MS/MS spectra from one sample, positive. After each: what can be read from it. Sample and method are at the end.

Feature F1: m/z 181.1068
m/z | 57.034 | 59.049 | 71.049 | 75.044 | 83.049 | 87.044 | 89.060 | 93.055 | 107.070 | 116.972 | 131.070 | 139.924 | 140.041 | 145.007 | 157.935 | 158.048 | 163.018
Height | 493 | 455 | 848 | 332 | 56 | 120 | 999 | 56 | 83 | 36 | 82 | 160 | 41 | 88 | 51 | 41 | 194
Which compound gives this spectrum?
C7H17O5+; most likely C7H16O5 as [M+H]+. No structure assigned. Likely class: Glycerolipids. Estimated probability 1.00. RT 2.0 min.
Candidates for C7H16O5 [M+H]+, with the chance of each: 3-(2-hydroxy-3-methoxypropoxy)propane-1,2-diol, COCC(O)COCC(O)CO (0.16) | 3-[(2S)-3-hydroxy-2-methoxypropoxy]propane-1,2-diol, COC(CO)COCC(O)CO (0.12) | COCC(CO)OC(CO)CO (in silico) (0.05) | 2-(2-hydroxy-3-methoxypropoxy)propane-1,3-diol, COCC(O)COC(CO)CO (0.04) | none of these (0.63)

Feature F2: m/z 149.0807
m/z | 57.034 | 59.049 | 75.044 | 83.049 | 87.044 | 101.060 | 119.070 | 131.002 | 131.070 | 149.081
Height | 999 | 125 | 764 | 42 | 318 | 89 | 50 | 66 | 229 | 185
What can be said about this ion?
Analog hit: Ethylene glycol diglycidyl ether | C(COCC1CO1)OCC1CO1 | [M+H]+ | delta -26.0157 | -C2H2. Likely C6H12O4, observed as [M+H]+. Treat the relationship as a lead only. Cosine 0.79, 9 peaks. RT 2.0 min.

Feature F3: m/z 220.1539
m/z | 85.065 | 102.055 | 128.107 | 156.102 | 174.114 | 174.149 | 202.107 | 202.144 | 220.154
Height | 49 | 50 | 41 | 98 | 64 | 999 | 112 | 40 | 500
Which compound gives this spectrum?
C10H22NO4+; most likely C10H21NO4 as [M+H]+. No structure assigned. Likely class: Carboxylic acids and derivatives. Estimated probability 0.98. RT 2.0 min.

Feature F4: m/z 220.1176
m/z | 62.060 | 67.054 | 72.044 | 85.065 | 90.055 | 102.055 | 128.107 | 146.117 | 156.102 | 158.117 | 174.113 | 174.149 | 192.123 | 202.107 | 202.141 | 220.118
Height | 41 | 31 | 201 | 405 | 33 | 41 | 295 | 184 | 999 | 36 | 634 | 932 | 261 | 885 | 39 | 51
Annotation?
C9H18NO5+; most likely C9H17NO5 as [M+H]+. No structure assigned. Likely class: Carboxylic acids and derivatives. Estimated probability 1.00. RT 2.1 min.

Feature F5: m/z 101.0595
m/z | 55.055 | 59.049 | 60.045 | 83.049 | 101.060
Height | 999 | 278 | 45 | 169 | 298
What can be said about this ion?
C5H9O2+; most likely C5H8O2 as [M+H]+. No structure assigned. Likely class: Lactones. Estimated probability 0.96. RT 2.1 min.
Candidates for C5H8O2 [M+H]+, with the chance of each: 5-valerolactone, O=C1CCCCO1 (0.41) | pent-2-enoic acid, CCC=CC(=O)O (0.09) | 4-ethyloxetan-2-one, CCC1CC(=O)O1 (0.05) | none of these (0.45)

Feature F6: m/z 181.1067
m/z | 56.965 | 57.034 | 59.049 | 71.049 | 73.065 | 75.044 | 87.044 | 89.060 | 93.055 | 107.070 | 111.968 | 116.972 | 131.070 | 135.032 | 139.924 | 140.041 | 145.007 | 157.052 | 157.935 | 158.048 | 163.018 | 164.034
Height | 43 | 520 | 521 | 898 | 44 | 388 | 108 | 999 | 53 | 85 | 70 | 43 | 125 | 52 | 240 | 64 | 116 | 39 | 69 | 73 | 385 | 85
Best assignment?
C7H17O5+; most likely C7H16O5 as [M+H]+. No structure assigned. Likely class: Glycerolipids. Estimated probability 0.99. RT 2.1 min.
Candidates for C7H16O5 [M+H]+, with the chance of each: 3-(2-hydroxy-3-methoxypropoxy)propane-1,2-diol, COCC(O)COCC(O)CO (0.16) | 3-[(2S)-3-hydroxy-2-methoxypropoxy]propane-1,2-diol, COC(CO)COCC(O)CO (0.12) | COCC(CO)OC(CO)CO (in silico) (0.05) | 2-(2-hydroxy-3-methoxypropoxy)propane-1,3-diol, COCC(O)COC(CO)CO (0.04) | none of these (0.63)

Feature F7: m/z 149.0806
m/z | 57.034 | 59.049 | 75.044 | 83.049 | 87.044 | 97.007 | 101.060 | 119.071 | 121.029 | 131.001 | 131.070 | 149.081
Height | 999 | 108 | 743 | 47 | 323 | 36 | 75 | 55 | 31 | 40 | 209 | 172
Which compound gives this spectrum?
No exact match. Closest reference: Ethylene glycol diglycidyl ether, C(COCC1CO1)OCC1CO1 ([M+H]+ 175.0965), shifted by -26.0157 (-C2H2). Formula C6H12O4, [M+H]+. The formula is firmer than the structure. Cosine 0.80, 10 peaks. RT 2.1 min.

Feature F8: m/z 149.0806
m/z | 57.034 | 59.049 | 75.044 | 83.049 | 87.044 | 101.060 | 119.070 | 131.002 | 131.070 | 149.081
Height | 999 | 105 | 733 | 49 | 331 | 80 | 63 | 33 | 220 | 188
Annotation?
Level 3: related to the [M+H]+ ion of Ethylene glycol diglycidyl ether, C(COCC1CO1)OCC1CO1, with -C2H2 (-26.0157 Da). That gives C6H12O4 ([M+H]+). Probably C2H2 fewer; the site is not known. The formula is firmer than the structure. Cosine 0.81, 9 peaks. RT 2.2 min.

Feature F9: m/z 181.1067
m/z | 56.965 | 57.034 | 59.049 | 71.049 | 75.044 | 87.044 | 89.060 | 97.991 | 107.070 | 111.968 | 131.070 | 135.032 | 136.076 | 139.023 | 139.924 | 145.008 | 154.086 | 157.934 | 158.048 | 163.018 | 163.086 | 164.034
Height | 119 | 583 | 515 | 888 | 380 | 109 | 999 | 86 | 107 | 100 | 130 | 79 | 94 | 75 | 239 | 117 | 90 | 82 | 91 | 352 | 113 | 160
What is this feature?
C7H17O5+; most likely C7H16O5 as [M+H]+. No structure assigned. Likely class: Glycerolipids. Estimated probability 0.97. RT 2.2 min.
Candidates for C7H16O5 [M+H]+, with the chance of each: 3-(2-hydroxy-3-methoxypropoxy)propane-1,2-diol, COCC(O)COCC(O)CO (0.16) | 3-[(2S)-3-hydroxy-2-methoxypropoxy]propane-1,2-diol, COC(CO)COCC(O)CO (0.12) | COCC(CO)OC(CO)CO (in silico) (0.05) | 2-(2-hydroxy-3-methoxypropoxy)propane-1,3-diol, COCC(O)COC(CO)CO (0.04) | none of these (0.63)

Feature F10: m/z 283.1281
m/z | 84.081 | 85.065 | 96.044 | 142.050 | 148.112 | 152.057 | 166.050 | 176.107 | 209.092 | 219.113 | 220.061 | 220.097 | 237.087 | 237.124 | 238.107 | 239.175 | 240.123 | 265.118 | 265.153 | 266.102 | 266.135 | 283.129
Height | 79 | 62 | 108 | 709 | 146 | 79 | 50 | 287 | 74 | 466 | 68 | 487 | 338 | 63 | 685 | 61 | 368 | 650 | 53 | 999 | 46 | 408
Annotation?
The ion is C13H19N2O5+. Estimated probability 0.99. RT 2.2 min.

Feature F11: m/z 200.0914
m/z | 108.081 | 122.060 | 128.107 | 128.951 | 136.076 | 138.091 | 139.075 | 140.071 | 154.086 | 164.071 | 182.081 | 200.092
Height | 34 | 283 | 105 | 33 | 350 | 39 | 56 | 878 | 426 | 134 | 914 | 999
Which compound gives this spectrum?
The ion is C9H14NO4+. Estimated probability 0.96. RT 2.3 min.

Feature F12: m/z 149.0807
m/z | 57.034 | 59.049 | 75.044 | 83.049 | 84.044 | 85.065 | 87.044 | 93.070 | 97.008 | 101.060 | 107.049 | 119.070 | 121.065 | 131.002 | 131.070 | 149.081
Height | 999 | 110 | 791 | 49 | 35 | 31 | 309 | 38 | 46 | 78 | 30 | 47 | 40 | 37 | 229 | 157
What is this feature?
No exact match. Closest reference: Ethylene glycol diglycidyl ether, C(COCC1CO1)OCC1CO1 ([M+H]+ 175.0965), shifted by -26.0157 (-C2H2). Formula C6H12O4, [M+H]+. The scaffold is a hypothesis. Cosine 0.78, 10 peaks. RT 2.3 min.

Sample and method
Species: Gorilla gorilla
Instrument: Q Exactive
Run details: extract: 50% methanol; method: LC-MS/MS, Q Exactive, DDA; material: feces
Data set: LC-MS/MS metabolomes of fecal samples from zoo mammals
Keywords: Feces
Accession: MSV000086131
